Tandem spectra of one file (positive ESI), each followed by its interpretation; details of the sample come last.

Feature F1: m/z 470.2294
**LARGE, > 33 %** 163.0401 [C9H7O3+ caffeoyl acylium], 220.0991 [C15H12N2+•], 470.2336 [precursor]
**MEDIUM, 8–33 %** 135.0442, 145.0289, 308.1999 [C18H28O4+•]
**SMALL, ≤ 8 %** 72.0810, 89.0389, 112.1124, 117.0338, 234.1146, 237.1260, 291.1726 [C19H21N3+•], 452.2216, 453.2088
ID: Putatively Di-caffeoyl-spermidine (C25H31N3O6, [M+H]+): O=C(C=Cc1ccc(O)c(O)c1)NCCCCNCCCNC(=O)C=Cc1ccc(O)c(O)c1.

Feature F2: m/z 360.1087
**LARGE, > 33 %** 163.0394 [C9H7O3+]
**MEDIUM, 8–33 %** 89.0385 [C7H5+], 117.0332 [C8H5O+], 135.0439 [C8H7O2+], 145.0285 [C9H5O2+]
**SMALL, ≤ 8 %** 107.0490, 152.0704, 360.1096 [precursor]
ID: Composition C18H18NO7+; not identified further. Class: Carboxylic acids and derivatives. (p = 1.00).

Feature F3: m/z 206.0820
**LARGE, > 33 %** 103.0541 [C8H7+], 120.0814 [C8H10N+]
**MEDIUM, 8–33 %** 77.0389 [C6H5+], 91.0546 [C7H7+], 118.0645 [C8H8N+], 128.0486, 146.0609 [C9H8NO+], 188.0717 [C11H10NO2+]
**SMALL, ≤ 8 %** 206.0827 [precursor]
ID: Composition C11H12NO3+; not identified further. (p = 1.00).

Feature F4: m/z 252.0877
**LARGE, > 33 %** 120.0809 [C8H10N+], 206.0820 [C11H12NO3+]
**MEDIUM, 8–33 %** 77.0388 [C6H5+], 103.0543 [C8H7+], 118.0649 [C8H8N+], 128.0495 [C9H6N+], 146.0602 [C9H8NO+], 188.0714 [C11H10NO2+]
**SMALL, ≤ 8 %** 91.0543 [C7H7+], 93.0696
ID: Composition C12H14NO5+; not identified further. (p = 1.00).

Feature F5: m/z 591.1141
**LARGE, > 33 %** 527.1002 [C29H19O10+], 545.1104 [C29H21O11+], 555.0949 [C30H19O11+], 573.1061 [C30H21O12+], 591.1162 [precursor]
**MEDIUM, 8–33 %** 153.0182 [C7H5O4+], 363.0865 [C21H15O6+], 391.0820 [C22H15O7+], 437.0527 [C22H13O10+], 455.0648, 499.1030 [C28H19O9+]
ID: Tentative composition C30H23O13+. (p = 0.79).

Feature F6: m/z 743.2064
**LARGE, > 33 %** 303.0512 [C15H11O7+]
**MEDIUM, 8–33 %** 465.1041 [C21H21O12+]
**SMALL, ≤ 8 %** 611.1623 [C27H31O16+], 743.2049 [precursor]
ID: Composition C32H39O20+; not identified further. Class: Flavonoids. (p = 0.94).

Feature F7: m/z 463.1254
**LARGE, > 33 %** 313.0717 [C17H13O6+], 343.0822 [C18H15O7+]
**MEDIUM, 8–33 %** 283.0610 [C16H11O5+], 324.0633, 339.0870 [C19H15O6+], 353.1024 [C20H17O6+], 367.0822 [C20H15O7+], 391.0818 [C22H15O7+], 397.0928 [C21H17O8+], 409.0930 [C22H17O8+], 427.1035 [C22H19O9+], 445.1137 [C22H21O10+], 463.1246 [precursor]
**SMALL, ≤ 8 %** 149.0230, 179.0340 [C9H7O4+], 285.0759, 299.0561, 300.0630, 301.0709, 310.0481, 323.0560, 325.0714 [C18H13O6+], 327.0861, 337.0710, 338.0788, 363.0868, 379.0817 [C21H15O7+], 381.0972
ID: Composition C22H23O11+; not identified further. Class: Flavonoids. (p = 1.00).

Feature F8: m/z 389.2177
**LARGE, > 33 %** 149.0961 [C10H13O+], 191.1436 [C13H19O+], 209.1548 [C13H21O2+]
**MEDIUM, 8–33 %** 93.0699 [C7H9+], 107.0856 [C8H11+], 121.0647 [C8H9O+], 121.1010 [C9H13+], 123.0805 [C8H11O+], 131.0853 [C10H11+], 133.1011 [C10H13+], 135.0802 [C9H11O+], 149.1327 [C11H17+], 151.1117 [C10H15O+], 163.1480 [C12H19+], 173.1326 [C13H17+]
**SMALL, ≤ 8 %** 81.0699 [C6H9+], 91.0542 [C7H7+], 95.0861 [C7H11+], 99.0805 [C6H11O+], 105.0704 [C8H9+], 109.0647 [C7H9O+], 109.1008 [C8H13+], 119.0852 [C9H11+], 125.0964 [C8H13O+], 137.0948, 147.1172 [C11H15+], 153.0911 [C9H13O2+], 227.1660
ID: Likely formula C19H32O8 ([M+H]+, ion C19H33O8+). Class: Fatty Acyls. (p = 0.98).
